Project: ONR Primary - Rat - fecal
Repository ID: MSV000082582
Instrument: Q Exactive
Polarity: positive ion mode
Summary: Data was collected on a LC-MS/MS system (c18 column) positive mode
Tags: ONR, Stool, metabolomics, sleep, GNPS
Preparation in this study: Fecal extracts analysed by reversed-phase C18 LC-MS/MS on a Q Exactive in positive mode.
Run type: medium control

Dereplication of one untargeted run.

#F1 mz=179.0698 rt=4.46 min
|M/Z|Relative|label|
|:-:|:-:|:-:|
|147.0440|999|C9H7O2+ (loss of CH4O)|
|179.0707|992|precursor|
|119.0491|774|C8H7O+ (loss of C2H4O2)|
|91.0542|607|C7H7+ (loss of C3H4O3)|
|151.0753|414|C9H11O2+ (loss of CO)|
|161.0596|335|C10H9O2+ (loss of H2O)|
|164.0469|258|C9H8O3+•|
|136.0518|256|C8H8O2+•|
|105.0699|238|C8H9+ (loss of C2H2O3)|
|81.0700|225|C6H9+ (loss of C4H2O3)|
|133.1010|223||
|119.0856|219||
|95.0854|209|C7H11+ (loss of C3O3)|
|161.1326|207||
|55.0183|192|C3H3O+|
|93.0699|140|C7H9+ (loss of C3H2O3)|
|79.0543|136|C6H7+|
|67.0545|133|C5H7+|
|133.0648|128|C9H9O+ (loss of CH2O2)|
|123.0437|104|C7H7O2+ (loss of C3H4O)|
|56.9652|90||
|137.0598|88|C8H9O2+ (loss of C2H2O)|
|146.0369|88||
|161.0958|85||
|95.0495|75|C6H7O+ (loss of C4H4O2)|
|81.0338|70|C5H5O+ (loss of C5H6O2)|
|97.9915|67||
|107.0858|64|C8H11+ (loss of C2O3)|
ID: The ion is C10H11O3+. Confidence 1.00.

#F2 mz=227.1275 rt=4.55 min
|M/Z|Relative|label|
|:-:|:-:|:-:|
|227.1276|999|precursor|
|125.0961|564|C8H13O+|
|97.1012|441|C7H13+|
|189.1120|289|C9H17O4+ (loss of C3H2)|
|67.0546|166|C5H7+|
|55.0547|151|C4H7+|
|107.0855|147|C8H11+|
|83.0856|104|C6H11+|
|79.0544|99|C6H7+|
|171.1015|79|C9H15O3+ (loss of C3H4O)|
|135.0803|75|C9H11O+ (loss of C3H8O3)|
|81.0701|70|C6H9+|
|109.1012|63|C8H13+|
|93.0700|60|C7H9+|
|153.0910|39|C9H13O2+ (loss of C3H6O2)|
|69.0701|34|C5H9+|
|167.0705|33|C9H11O3+ (loss of C3H8O)|
|143.1065|32|C8H15O2+ (loss of C4H4O2)|
|117.0698|30|C9H9+|
|69.0338|28|C4H5O+|
|57.0339|25|C3H5O+|
|171.1164|25||
|111.0804|20||
|126.0998|20||
|83.0492|20||
|163.1112|18||
|91.0545|17||
|55.0184|17||
ID: The ion is C12H19O4+. Possibly formed in the source. Confidence 1.00.

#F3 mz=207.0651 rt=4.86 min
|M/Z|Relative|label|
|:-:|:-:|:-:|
|207.0652|999|precursor|
|179.0702|377|C10H11O3+ (loss of CO)|
|164.0468|305|C9H8O3+•|
|147.0440|281|C9H7O2+ (loss of C2H4O2)|
|119.0491|265|C8H7O+ (loss of C3H4O3)|
|151.0754|225|C9H11O2+ (loss of C2O2)|
|91.0542|154|C7H7+|
|192.0416|127|C10H8O4+•|
|136.0518|104|C8H8O2+•|
|149.0598|63|C9H9O2+ (loss of C2H2O2)|
|174.0311|58|C10H6O3+•|
|149.0234|49|C8H5O3+ (loss of C3H6O)|
|121.0648|47|C8H9O+ (loss of C3H2O3)|
|93.0699|44|C7H9+|
|189.1635|44||
|177.0546|43|C10H9O3+ (loss of CH2O)|
|123.0440|40|C7H7O2+ (loss of C4H4O2)|
|84.9598|40||
|133.0647|37|C9H9O+ (loss of C2H2O3)|
|123.0803|36|C8H11O+ (loss of C3O3)|
|55.0184|32|C3H3O+|
|147.1165|31||
|146.0361|30||
|103.0542|28|C8H7+|
|163.0387|27|C9H7O3+ (loss of C2H4O)|
|105.0699|23|C8H9+|
|95.0492|22|C6H7O+|
|133.1013|21||
ID: C11H11O4+; most likely C11H10O4 as [M+H]+. No structure assigned. Confidence 0.95.

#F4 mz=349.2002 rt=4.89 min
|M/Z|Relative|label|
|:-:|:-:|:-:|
|349.1993|999|precursor|
|285.1846|916|C19H25O2+ (loss of CH2O2 + H2O)|
|286.1880|552||
|187.1483|388|C14H19+|
|319.0959|235||
|267.1743|182|C19H23O+ (loss of CH6O4)|
|303.1943|176|C19H27O3+ (loss of CH2O2)|
|233.1537|142|C15H21O2+|
|107.0856|137|C8H11+|
|159.1168|120|C12H15+|
|188.1516|118||
|105.0700|114|C8H9+|
|304.1984|111||
|268.1782|105||
|145.1010|104|C11H13+|
|331.1918|103||
|313.1791|101|C20H25O3+ (loss of 2 H2O)|
|93.0699|101|C7H9+|
|95.0855|100|C7H11+|
|119.0856|95|C9H11+|
|121.1015|91|C9H13+|
|133.1012|90|C10H13+|
|147.1170|87|C11H15+|
|175.1119|87|C12H15O+|
|291.1011|86||
|163.0753|85|C10H11O2+|
|131.0855|84|C10H11+|
|257.1899|83|C18H25O+ (loss of C2H4O4)|
ID: C20H29O5+; most likely C20H28O5 as [M+H]+. No structure assigned. Confidence 0.92.

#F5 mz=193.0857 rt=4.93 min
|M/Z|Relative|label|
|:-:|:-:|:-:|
|161.0598|999|C10H9O2+ (loss of CH4O)|
|133.0648|781|C9H9O+ (loss of C2H4O2)|
|105.0699|675|C8H9+ (loss of C3H4O3)|
|193.0860|497|precursor|
|133.1011|230||
|91.0542|203|C7H7+|
|147.1169|156||
|135.0442|138|C8H7O2+ (loss of C3H6O)|
|93.0698|119|C7H9+|
|79.0545|111|C6H7+|
|121.0284|97|C7H5O2+ (loss of C4H8O)|
|115.0540|89|C9H7+ (loss of C2H6O3)|
|175.1119|89||
|119.0854|76|C9H11+ (loss of C2H2O3)|
|137.0599|72|C8H9O2+ (loss of C3H4O)|
|81.0699|67|C6H9+|
|157.1021|60||
|103.0544|57|C8H7+ (loss of C3H6O3)|
|175.1479|56||
|81.0337|54|C5H5O+|
|107.0856|54|C8H11+ (loss of C3H2O3)|
|165.0910|54|C10H13O2+ (loss of CO)|
|58.0656|49||
|131.0856|48|C10H11+ (loss of CH2O3)|
|95.0856|48|C7H11+ (loss of C4H2O3)|
|162.0633|42||
|165.0546|40||
|132.0527|38||
ID: The ion is C11H13O3+. Confidence 1.00.

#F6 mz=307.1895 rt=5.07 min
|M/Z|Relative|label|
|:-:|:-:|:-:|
|289.1793|999|C18H25O3+ (loss of H2O)|
|307.1898|884|precursor|
|123.0804|734|C8H11O+|
|165.0910|522|C10H13O2+|
|151.0753|421|C9H11O2+|
|105.0699|323|C8H9+|
|163.0753|312|C10H11O2+|
|95.0856|227|C7H11+|
|137.0959|225|C9H13O+|
|71.0858|215|C5H11+|
|81.0700|203|C6H9+|
|107.0854|200|C8H11+|
|99.0804|192|C6H11O+|
|271.1692|185|C18H23O2+ (loss of 2 H2O)|
|205.1224|170|C13H17O2+|
|67.0546|170|C5H7+|
|79.0543|150|C6H7+|
|107.0491|149|C7H7O+|
|191.1063|138|C12H15O2+|
|93.0700|136|C7H9+|
|261.1844|133|C17H25O2+ (loss of CH2O2)|
|219.1386|131|C14H19O2+ (loss of C4H8O2)|
|109.1011|117|C8H13+|
|243.1744|114|C17H23O+ (loss of CH2O2 + H2O)|
|177.1266|112|C12H17O+|
|135.0803|108|C9H11O+|
|163.1114|108|C11H15O+|
|133.1009|106|C10H13+|
ID: The ion is C18H27O4+. Confidence 1.00.

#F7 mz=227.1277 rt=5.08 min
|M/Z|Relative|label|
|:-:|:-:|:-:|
|227.1274|999|precursor|
|125.0961|488|C8H13O+|
|97.1012|411|C7H13+|
|189.1120|301|C9H17O4+ (loss of C3H2)|
|91.0543|220|C7H7+|
|107.0855|169|C8H11+|
|67.0546|161|C5H7+|
|55.0548|128|C4H7+|
|81.0700|112|C6H9+|
|79.0544|110|C6H7+|
|83.0857|99|C6H11+|
|95.0855|91|C7H11+|
|109.1011|79|C8H13+|
|93.0699|70|C7H9+|
|171.1012|67|C9H15O3+ (loss of C3H4O)|
|135.0800|63|C9H11O+ (loss of C3H8O3)|
|167.0701|49|C9H11O3+ (loss of C3H8O)|
|117.0695|48|C9H9+|
|173.1323|48||
|145.1012|34|C11H13+ (loss of CH6O4)|
|69.0701|34|C5H9+|
|163.1116|34|C11H15O+ (loss of CH2O2 + H2O)|
|99.0804|32|C6H11O+|
|171.1164|31||
|57.0339|30|C3H5O+|
|143.1069|30|C8H15O2+ (loss of C4H4O2)|
|111.0804|30|C7H11O+|
|121.1011|28|C9H13+|
ID: The ion is C12H19O4+. Confidence 1.00.

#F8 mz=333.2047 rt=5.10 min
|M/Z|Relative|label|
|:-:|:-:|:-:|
|333.2049|999|precursor|
|287.2002|225|C19H27O2+ (loss of CH2O2)|
|269.1898|148|C19H25O+ (loss of CH2O2 + H2O)|
|315.1950|103|C20H27O3+ (loss of H2O)|
|241.1951|70|C18H25+ (loss of C2H4O4)|
|199.1477|49|C15H19+|
|109.1013|43|C8H13+|
|107.0854|43|C8H11+|
|95.0855|40|C7H11+|
|251.1788|38|C19H23+ (loss of CH6O4)|
|147.1170|37|C11H15+|
|121.1013|37|C9H13+|
|171.1167|37|C13H15+|
|145.1014|34|C11H13+|
|167.1068|34|C10H15O2+|
|159.1169|34|C12H15+|
|185.1328|33|C14H17+|
|133.1008|33|C10H13+|
|165.0907|33|C10H13O2+|
|231.1379|32|C15H19O2+|
|135.0802|30|C9H11O+|
|288.2036|29||
|215.1434|29|C15H19O+|
|81.0700|29|C6H9+|
|173.1324|29|C13H17+|
|259.2057|28|C18H27O+ (loss of C2H2O3)|
|149.0961|28|C10H13O+|
|147.0805|26|C10H11O+|
ID: C20H29O4+; most likely C20H28O4 as [M+H]+. No structure assigned. Confidence 0.92.

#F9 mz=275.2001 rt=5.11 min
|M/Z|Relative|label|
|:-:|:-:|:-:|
|275.2004|999|precursor|
|257.1899|223|C18H25O+ (loss of H2O)|
|171.1167|217|C13H15+|
|119.0856|193|C9H11+|
|147.1169|186|C11H15+|
|105.0700|172|C8H9+|
|189.1273|165|C13H17O+ (loss of C5H10O)|
|133.1010|159|C10H13+|
|95.0856|150|C7H11+|
|159.1169|128|C12H15+|
|131.0855|115|C10H11+|
|145.1011|106|C11H13+|
|107.0856|98|C8H11+|
|81.0701|93|C6H9+|
|93.0699|90|C7H9+|
|91.0541|87|C7H7+|
|121.1012|86|C9H13+|
|183.1163|83||
|88.0759|81||
|149.0965|79|C10H13O+|
|239.1799|79|C18H23+ (loss of 2 H2O)|
|177.1275|77|C12H17O+ (loss of C6H10O)|
|135.1170|73|C10H15+|
|113.0961|73|C7H13O+|
|57.0704|71|C4H9+|
|67.0546|71|C5H7+|
|147.0810|68|C10H11O+|
|229.1594|68|C16H21O+ (loss of C2H6O)|
ID: The ion is C18H27O2+. Likely class: Fatty Acyls. Confidence 1.00.

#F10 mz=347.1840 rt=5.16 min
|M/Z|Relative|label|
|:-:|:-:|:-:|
|347.1833|999|precursor|
|213.1275|184|C15H17O+|
|301.1788|163|C19H25O3+ (loss of CH2O2)|
|121.0286|119|C7H5O2+|
|283.1688|105|C19H23O2+ (loss of CH2O2 + H2O)|
|314.1102|91||
|149.0963|85|C10H13O+|
|259.1323|83|C16H19O3+ (loss of C4H8O2)|
|329.2112|80||
|269.1897|79|C19H25O+ (loss of CH2O4)|
|107.0857|77|C8H11+|
|95.0856|77|C7H11+|
|159.1171|77|C12H15+|
|109.1012|71|C8H13+|
|81.0701|63|C6H9+|
|121.1014|62|C9H13+|
|231.1377|60|C15H19O2+|
|122.0319|59||
|185.1313|55||
|125.0963|36|C8H13O+|
|195.1170|35|C15H15+|
|329.1740|35|C20H25O4+ (loss of H2O)|
|287.1999|34||
|179.0704|34|C10H11O3+|
|163.1113|31|C11H15O+|
|119.0854|30|C9H11+|
|151.0757|30|C9H11O2+|
|93.0700|29|C7H9+|
ID: The ion is C20H27O5+. Confidence 0.90.

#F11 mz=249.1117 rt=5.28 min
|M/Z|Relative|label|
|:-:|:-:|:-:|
|192.0781|999|C11H12O3+•|
|178.0990|771|C11H14O2+•|
|177.0909|544|C11H13O2+ (loss of C3H4O2)|
|147.0804|341|C10H11O+|
|163.0760|334|C10H11O2+ (loss of C4H6O2)|
|95.0852|298|C7H11+|
|81.0699|223|C6H9+|
|93.0699|202|C7H9+|
|249.1120|195|precursor|
|135.0803|189|C9H11O+|
|121.1012|176|C9H13+|
|91.0543|170|C7H7+|
|121.0647|160|C8H9O+|
|133.1012|158|C10H13+|
|119.0857|156|C9H11+|
|67.0547|149|C5H7+|
|151.0754|148|C9H11O2+ (loss of C5H6O2)|
|161.0598|144|C10H9O2+ (loss of C4H8O2)|
|149.0601|135|C9H9O2+|
|191.0691|134||
|107.0490|131|C7H7O+|
|105.0698|129|C8H9+|
|79.0543|125|C6H7+|
|135.1167|125|C10H15+|
|107.0855|121|C8H11+|
|109.1013|121|C8H13+|
|177.0550|115|C10H9O3+ (loss of C4H8O)|
|71.0859|77|C5H11+|
ID: The ion is C14H17O4+. Confidence 0.99.

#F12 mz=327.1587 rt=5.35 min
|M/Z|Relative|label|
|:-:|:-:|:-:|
|299.1637|999|C19H23O3+ (loss of CO)|
|281.1532|577|C19H21O2+ (loss of CH2O2)|
|327.1587|418|precursor|
|239.1065|270|C16H15O2+ (loss of C4H8O2)|
|283.1690|169|C19H23O2+ (loss of CO2)|
|300.1672|98||
|238.0987|92||
|211.1117|67|C15H15O+|
|241.1224|55|C16H17O2+ (loss of C4H6O2)|
|282.1564|53||
|240.1122|41||
|266.1302|39||
|97.1010|27||
|125.0962|26||
|189.1121|24||
|253.1579|24||
|81.0700|23||
|284.1401|20||
ID: The ion is C20H23O4+. Confidence 1.00.

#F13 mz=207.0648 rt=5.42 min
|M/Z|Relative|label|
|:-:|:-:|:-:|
|207.0650|999|precursor|
|179.0702|391|C10H11O3+ (loss of CO)|
|164.0468|311|C9H8O3+•|
|147.0439|292|C9H7O2+ (loss of C2H4O2)|
|115.9641|269||
|119.0491|259|C8H7O+ (loss of C3H4O3)|
|151.0752|223|C9H11O2+ (loss of C2O2)|
|84.9598|202||
|91.0542|194|C7H7+|
|192.0417|145|C10H8O4+•|
|189.1638|121||
|143.9969|100||
|136.0518|100|C8H8O2+•|
|147.1168|93||
|133.9750|82||
|93.0698|80|C7H9+|
|81.0700|69||
|95.0856|69||
|133.1012|66||
|149.0596|65|C9H9O2+ (loss of C2H2O2)|
|123.0438|59|C7H7O2+ (loss of C4H4O2)|
|167.1067|58||
|107.0856|58|C8H11+ (loss of C3O4)|
|174.0310|57|C10H6O3+•|
|105.0700|57|C8H9+|
|67.0546|56|C5H7+|
|119.0856|51|C9H11+ (loss of C2O4)|
|121.0646|49|C8H9O+ (loss of C3H2O3)|
ID: C11H11O4+; most likely C11H10O4 as [M+H]+. No structure assigned. Confidence 0.92.

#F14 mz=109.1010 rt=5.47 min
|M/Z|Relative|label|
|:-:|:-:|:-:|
|67.0545|999|C5H7+ (loss of C3H6)|
|109.1011|890|precursor|
|81.0700|258|C6H9+ (loss of C2H4)|
|55.0547|71|C4H7+ (loss of C4H6)|
|79.0544|38||
|107.0854|35||
|69.0701|33||
|68.0579|24||
|65.0389|22||
ID: The ion is C8H13+. Confidence 1.00.

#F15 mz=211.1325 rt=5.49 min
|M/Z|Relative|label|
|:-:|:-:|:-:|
|81.0336|999|C5H5O+|
|193.1221|565|C12H17O2+ (loss of H2O)|
|83.0856|504|C6H11+|
|167.0701|484|C9H11O3+ (loss of C3H8)|
|81.0700|443|C6H9+|
|95.0491|419|C6H7O+|
|91.0542|374|C7H7+|
|83.0492|359|C5H7O+|
|175.1117|331|C12H15O+ (loss of 2 H2O)|
|105.0699|325|C8H9+|
|147.1167|318|C11H15+ (loss of CH2O2 + H2O)|
|67.0546|286|C5H7+|
|133.1013|285|C10H13+ (loss of C2H6O3)|
|157.1011|283|C12H13+ (loss of 3 H2O)|
|119.0854|275|C9H11+ (loss of C3H8O3)|
|79.0545|268|C6H7+|
|93.0699|240|C7H9+|
|211.1306|225|precursor|
|95.0855|216|C7H11+|
|55.0547|216|C4H7+|
|69.0701|193|C5H9+|
|131.0854|189|C10H11+ (loss of C2H8O3)|
|97.0648|170|C6H9O+|
|111.0804|159|C7H11O+|
|121.1013|155|C9H13+ (loss of C3H6O3)|
|155.0854|155||
|97.1009|136|C7H13+|
|129.0700|130|C10H9+ (loss of C2H10O3)|
ID: The ion is C12H19O3+. Confidence 1.00.

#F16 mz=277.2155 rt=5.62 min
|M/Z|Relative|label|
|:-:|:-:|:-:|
|277.2157|999|precursor|
|93.0699|441|C7H9+|
|107.0854|305|C8H11+|
|121.1011|267|C9H13+|
|81.0700|256|C6H9+|
|135.1167|234|C10H15+|
|95.0855|228|C7H11+|
|79.0543|202|C6H7+|
|67.0545|199|C5H7+|
|149.1324|188|C11H17+|
|133.1010|157|C10H13+|
|147.1167|139|C11H15+|
|119.0854|132|C9H11+|
|69.0701|129|C5H9+|
|109.1011|124|C8H13+|
|161.1324|122|C12H17+|
|105.0698|116|C8H9+|
|163.1481|101|C12H19+|
|55.0547|99|C4H7+|
|259.2054|96|C18H27O+ (loss of H2O)|
|91.0542|93|C7H7+|
|83.0855|85|C6H11+|
|175.1482|63|C13H19+|
|241.1946|58|C18H25+ (loss of 2 H2O)|
|171.1169|55||
|123.1167|54|C9H15+|
|111.0803|54|C7H11O+|
|145.1011|54|C11H13+|
ID: The ion is C18H29O2+. Confidence 1.00.

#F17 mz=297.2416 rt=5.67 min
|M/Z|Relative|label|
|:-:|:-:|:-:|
|279.2312|999|C18H31O2+ (loss of H2O)|
|81.0700|765|C6H9+|
|95.0854|642|C7H11+|
|99.0803|503|C6H11O+|
|121.1010|484|C9H13+|
|71.0857|477|C5H11+|
|261.2208|398|C18H29O+ (loss of 2 H2O)|
|67.0545|373|C5H7+|
|109.1011|334|C8H13+|
|147.1167|330|C11H15+|
|93.0698|322|C7H9+|
|69.0701|292|C5H9+|
|139.1116|272|C9H15O+|
|123.1167|233|C9H15+|
|107.0854|183|C8H11+|
|243.2103|176|C18H27+ (loss of 3 H2O)|
|79.0543|165|C6H7+|
|135.1166|160|C10H15+|
|97.1011|156|C7H13+|
|165.1272|139|C11H17O+|
|97.0647|121|C6H9O+|
|83.0856|119|C6H11+|
|297.2410|107|precursor|
|137.1323|107|C10H17+|
|133.1010|105|C10H13+|
|149.1324|104|C11H17+|
|280.2346|96||
|55.0547|95|C4H7+|
ID: The ion is C18H33O3+. Confidence 1.00.

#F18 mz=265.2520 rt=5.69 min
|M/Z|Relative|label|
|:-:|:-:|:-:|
|95.0854|999|C7H11+|
|81.0700|970|C6H9+|
|67.0545|705|C5H7+|
|109.1011|543|C8H13+|
|71.0858|431|C5H11+|
|121.1011|383|C9H13+|
|69.0702|377|C5H9+|
|265.2524|310|precursor|
|99.0802|288|C6H11O+|
|93.0698|280|C7H9+|
|107.0854|276|C8H11+|
|123.1165|266|C9H15+|
|135.1166|257|C10H15+|
|79.0543|219|C6H7+|
|83.0855|187|C6H11+|
|137.1323|161|C10H17+|
|55.0547|139|C4H7+|
|247.2422|135|C18H31+ (loss of H2O)|
|149.1323|131|C11H17+|
|57.0703|119|C4H9+|
|97.1012|118|C7H13+|
|97.0648|105|C6H9O+|
|85.0647|102|C5H9O+|
|163.1479|85|C12H19+|
|151.1479|72|C11H19+|
|71.0493|72|C4H7O+|
|177.1634|69|C13H21+ (loss of C5H12O)|
|83.0492|38||
ID: The ion is C18H33O+. Confidence 1.00.

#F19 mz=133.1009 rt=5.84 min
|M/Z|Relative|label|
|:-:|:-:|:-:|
|133.1011|999|precursor|
|105.0698|582|C8H9+ (loss of C2H4)|
|89.0020|200||
|91.0542|191|C7H7+ (loss of C3H6)|
|98.0072|121||
|117.9594|48||
|118.0779|47||
|131.0856|42||
|93.0698|37|C7H9+ (loss of C3H4)|
|117.0698|35|C9H9+ (loss of CH4)|
|90.0006|33||
|106.0730|26||
|79.0544|23||
|55.0548|22||
|74.9378|18||
|99.0060|16||
|115.9640|16||
|92.0575|12||
ID: The ion is C10H13+. Confidence 1.00.

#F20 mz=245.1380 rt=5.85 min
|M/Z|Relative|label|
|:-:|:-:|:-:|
|125.0960|999|C8H13O+|
|97.1012|922|C7H13+|
|189.1121|819|C9H17O4+ (loss of C3H4O)|
|245.1364|599|precursor|
|107.0854|296|C8H11+|
|55.0547|264|C4H7+|
|83.0856|250|C6H11+|
|81.0701|206|C6H9+|
|67.0545|202|C5H7+|
|171.1014|173|C9H15O3+ (loss of C3H6O2)|
|133.1013|145||
|57.0340|139|C3H5O+|
|93.0699|127|C7H9+|
|95.0854|124||
|147.1170|121||
|119.0855|115||
|161.1323|113||
|135.0803|103|C9H11O+|
|175.1483|100||
|79.0545|91|C6H7+|
|105.0698|89||
|109.1012|78|C8H13+|
|69.0701|73|C5H9+|
|153.0909|71|C9H13O2+ (loss of C3H8O3)|
|69.0338|67|C4H5O+|
|91.0542|66||
|199.1484|62||
|163.1483|62||
ID: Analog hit: Diethyl 2-methyl-3-oxosuccinate | CCOC(=O)C(=O)C(C)C(=O)OCC | [M+H]+ | delta +42.0470 | +C3H6. Likely C12H20O5, observed as [M+H]+. The scaffold is a hypothesis.
